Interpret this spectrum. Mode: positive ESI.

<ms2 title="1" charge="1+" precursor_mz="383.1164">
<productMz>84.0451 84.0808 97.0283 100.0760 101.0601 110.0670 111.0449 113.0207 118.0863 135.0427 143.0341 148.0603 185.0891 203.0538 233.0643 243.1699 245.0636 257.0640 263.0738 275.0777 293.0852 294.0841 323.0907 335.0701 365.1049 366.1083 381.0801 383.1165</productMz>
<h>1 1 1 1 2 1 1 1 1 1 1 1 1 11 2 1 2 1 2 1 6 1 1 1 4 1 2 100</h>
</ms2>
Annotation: Composition C12H24NaO12+; not identified further. Class: Fatty Acyls. (p = 0.96). RT 16 s.
Peak assignments: 383.1165: C12H24NaO12+ precursor | 365.1049: C12H22NaO11+ (H2O lost) | 293.0852: C9H18NaO9+ (C3H6O3 lost) | 275.0777: C11H15O8+ | 263.0738: C8H16NaO8+ | 245.0636: C8H14NaO7+ | 233.0643: C7H14NaO7+ | 203.0538: C6H12NaO6+ | 143.0341: C6H7O4+ | 113.0207: C3H6NaO3+ | 111.0449: C6H7O2+ | 101.0601: C5H9O2+ | 97.0283: C5H5O2+

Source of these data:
Species: Acinonyx jubatus
Instrument: maXis
Preparation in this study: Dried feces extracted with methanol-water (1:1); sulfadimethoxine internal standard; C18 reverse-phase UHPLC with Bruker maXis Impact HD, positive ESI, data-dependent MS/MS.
Sample: health: unhealthy; treatment: original diet (Special Beef); method: C18 positive ESI maXis; material: feces
Dataset: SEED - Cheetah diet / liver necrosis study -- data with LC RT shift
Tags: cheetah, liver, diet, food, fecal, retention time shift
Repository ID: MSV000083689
